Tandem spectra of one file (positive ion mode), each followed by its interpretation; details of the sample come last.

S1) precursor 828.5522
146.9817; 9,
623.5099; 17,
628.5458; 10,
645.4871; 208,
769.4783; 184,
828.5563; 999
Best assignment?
Ion C46H80NNaO8P+, likely [M+Na]+ of C46H80NO8P; structure open. Likely class: Glycerophospholipids. (p = 0.92). Elutes at 6.0 min.
Peak assignments: 146.9817 C2H5NaO4P+ | 769.4783 C43H71NaO8P+ (loss of C3H9N) | 828.5563 precursor

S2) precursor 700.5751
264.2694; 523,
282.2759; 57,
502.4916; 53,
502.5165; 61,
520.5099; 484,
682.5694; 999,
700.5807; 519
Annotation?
HexCer 18:1;O2/16:0, C40H77NO8, [M+H]+; hexosylceramide by its class-specific fragments. Double-bond positions are not determined. Elutes at 6.2 min.
Peak assignments: 264.2694 C18H34N+ | 520.5099 C34H66NO2+ | 700.5807 precursor

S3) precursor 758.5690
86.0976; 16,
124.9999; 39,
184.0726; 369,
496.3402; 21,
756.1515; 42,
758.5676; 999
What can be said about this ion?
phosphatidylcholine; PC 34:2; C42H80NO8P; [M+H]+. Elutes at 6.2 min.
Peak assignments: 86.0976 C5H12N+ | 124.9999 C2H6O4P+ | 496.3402 C24H51NO7P+ | 758.5676 precursor

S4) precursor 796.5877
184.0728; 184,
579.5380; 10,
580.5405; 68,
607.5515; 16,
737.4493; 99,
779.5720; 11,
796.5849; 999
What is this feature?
Formula only (level 4): ion C45H83NO8P+; adduct uncertain. Elutes at 6.3 min.
Peak assignments: 184.0728 C9H12O4+• | 579.5380 C37H71O4+ | 796.5849 precursor

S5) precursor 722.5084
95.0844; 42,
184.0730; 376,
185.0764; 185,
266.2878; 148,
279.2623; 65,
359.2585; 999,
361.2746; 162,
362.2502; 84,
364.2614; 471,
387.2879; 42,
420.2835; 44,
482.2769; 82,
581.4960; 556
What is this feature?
Composition C41H73NO7P+; not identified further. Likely class: Glycerophospholipids. (p = 1.00). Elutes at 6.3 min.
Peak assignments: 184.0730 C9H12O4+• | 359.2585 C23H35O3+ | 361.2746 C23H37O3+ | 362.2502 C25H32NO+ | 364.2614 C18H39NO4P+ | 581.4960 C39H65O3+

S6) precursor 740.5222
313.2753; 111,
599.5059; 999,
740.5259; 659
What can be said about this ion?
Composition C41H75NO8P+; not identified further. Likely class: Glycerophospholipids. (p = 1.00). Elutes at 6.4 min.
Peak assignments: 313.2753 C19H37O3+ | 599.5059 C39H67O4+ | 740.5259 precursor

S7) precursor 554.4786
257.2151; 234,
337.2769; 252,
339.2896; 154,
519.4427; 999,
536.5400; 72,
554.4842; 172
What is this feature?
Composition C33H64NO5+; not identified further. (p = 1.00). Elutes at 6.4 min.
Peak assignments: 257.2151 C18H27N+• | 337.2769 C21H37O3+ | 339.2896 C21H39O3+ | 519.4427 C33H59O4+ (loss of H2O + NH3) | 554.4842 precursor

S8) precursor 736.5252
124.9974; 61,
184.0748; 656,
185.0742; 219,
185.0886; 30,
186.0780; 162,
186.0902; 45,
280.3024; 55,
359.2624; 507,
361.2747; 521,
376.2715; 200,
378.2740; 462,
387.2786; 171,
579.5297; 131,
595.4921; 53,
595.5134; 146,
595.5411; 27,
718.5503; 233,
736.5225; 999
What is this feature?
Composition C42H75NO7P+; not identified further. Likely class: Glycerophospholipids. (p = 0.99). Elutes at 6.5 min.
Peak assignments: 184.0748 C5H15NO4P+ | 186.0902 C5H17NO4P+ | 280.3024 C19H38N+ | 359.2624 C26H33N+• | 361.2747 C23H37O3+ | 387.2786 C24H37NO3+• | 595.5134 C40H67O3+ | 736.5225 precursor

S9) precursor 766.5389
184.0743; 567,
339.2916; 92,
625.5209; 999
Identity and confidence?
Composition C43H77NO8P+; not identified further. Likely class: Glycerophospholipids. (p = 1.00). Elutes at 6.5 min.
Peak assignments: 184.0743 C5H15NO4P+ | 339.2916 C21H39O3+ | 625.5209 C41H69O4+

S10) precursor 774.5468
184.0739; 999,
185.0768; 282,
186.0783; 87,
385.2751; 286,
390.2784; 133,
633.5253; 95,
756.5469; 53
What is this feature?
Composition C45H77NO7P+; not identified further. Likely class: Glycerophospholipids. (p = 0.99). Elutes at 6.5 min.
Peak assignments: 184.0739 C5H15NO4P+ | 390.2784 C20H41NO4P+

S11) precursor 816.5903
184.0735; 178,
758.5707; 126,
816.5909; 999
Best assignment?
Ion C48H83NO7P+, likely [M+H]+ of C48H82NO7P; structure open. Likely class: Glycerophospholipids. (p = 0.95). Elutes at 6.6 min.
Peak assignments: 184.0735 C5H15NO4P+ | 816.5909 precursor

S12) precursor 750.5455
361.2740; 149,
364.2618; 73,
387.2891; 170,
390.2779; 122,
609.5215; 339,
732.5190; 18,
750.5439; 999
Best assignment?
Ion C43H77NO7P+, likely [M+H]+ of C43H76NO7P; structure open. Likely class: Glycerophospholipids. (p = 0.96). Elutes at 6.7 min.
Peak assignments: 361.2740 C23H37O3+ | 364.2618 C18H39NO4P+ | 387.2891 C25H39O3+ | 390.2779 C20H41NO4P+ | 750.5439 precursor

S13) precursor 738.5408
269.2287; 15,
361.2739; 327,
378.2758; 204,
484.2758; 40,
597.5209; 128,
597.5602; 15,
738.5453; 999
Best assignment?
Composition C42H77NO7P+; not identified further. (p = 1.00). Elutes at 6.9 min.
Peak assignments: 269.2287 C20H29+ | 361.2739 C23H37O3+ | 597.5602 C41H73O2+ | 738.5453 precursor

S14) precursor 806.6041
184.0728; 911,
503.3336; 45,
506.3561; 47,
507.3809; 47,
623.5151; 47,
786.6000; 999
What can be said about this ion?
Formula only (level 4): ion C47H85NO7P+; adduct uncertain. Elutes at 6.9 min.
Peak assignments: 503.3336 C30H48O4P+ | 507.3809 C27H56O6P+

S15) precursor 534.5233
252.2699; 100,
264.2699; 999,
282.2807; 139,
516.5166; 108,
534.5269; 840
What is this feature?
Head-group and chain ions give ceramide: Cer 18:1;O2/17:0, C35H69NO3, [M+H-H2O]+. Elutes at 7.1 min.
Peak assignments: 252.2699 C17H34N+ | 264.2699 C18H34N+ | 282.2807 C18H36NO+ | 516.5166 C35H66NO+ (loss of H2O) | 534.5269 precursor

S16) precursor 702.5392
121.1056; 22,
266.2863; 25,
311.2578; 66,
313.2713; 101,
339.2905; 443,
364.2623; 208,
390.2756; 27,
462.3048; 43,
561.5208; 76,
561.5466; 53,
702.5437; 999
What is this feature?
Ion C39H77NO7P+, likely [M+H]+ of C39H76NO7P; structure open. (p = 0.98). Elutes at 7.2 min.
Peak assignments: 266.2863 C18H36N+ | 311.2578 C19H35O3+ | 339.2905 C21H39O3+ | 364.2623 C18H39NO4P+ | 702.5437 precursor

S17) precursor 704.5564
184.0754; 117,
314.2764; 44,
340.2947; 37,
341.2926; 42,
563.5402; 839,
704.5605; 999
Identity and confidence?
Composition C39H79NO7P+; not identified further. (p = 0.99). Elutes at 7.2 min.
Peak assignments: 563.5402 C37H71O3+ | 704.5605 precursor

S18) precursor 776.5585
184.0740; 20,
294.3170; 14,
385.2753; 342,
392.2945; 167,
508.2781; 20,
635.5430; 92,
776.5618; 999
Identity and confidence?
Composition C45H79NO7P+; not identified further. (p = 1.00). Elutes at 7.2 min.
Peak assignments: 184.0740 C5H15NO4P+ | 294.3170 C20H40N+ | 635.5430 C43H71O3+ | 776.5618 precursor

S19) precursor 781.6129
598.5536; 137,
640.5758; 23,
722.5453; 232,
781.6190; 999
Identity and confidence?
Ion C43H87N2NaO6P+, likely [M+Na]+ of C43H87N2O6P; structure open. Likely class: Sphingolipids. (p = 0.90). Elutes at 7.2 min.
Peak assignments: 722.5453 C40H78NNaO6P+ (loss of C3H9N) | 781.6190 precursor

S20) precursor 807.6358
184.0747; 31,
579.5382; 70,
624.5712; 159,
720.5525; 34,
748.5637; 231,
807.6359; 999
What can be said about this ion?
Lipid SM 40:2;O2 (C45H89N2O6P, [M+Na]+); chains and positions are not fixed. (p = 0.97). Elutes at 7.3 min.
Peak assignments: 748.5637 C42H80NNaO6P+ (loss of C3H9N) | 807.6359 precursor

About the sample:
Study design: Study of how chronic exercise training and an acute exercise session affect metabolic risk factors and adipose tissue in overweight adults. Adipose tissue was sampled before and one hour after a 1 h exercise session. Pooled plasma, lipid standards and experiment pools serve as controls.
Run type: pooled QC
Method: QTOF positive mode
Study: Metabolomics Workbench ST000777 - GNPS - Metabolic Adaptations to Chronic and Acute Exercise in Overweight Adults (ATX-Study) preliminary data
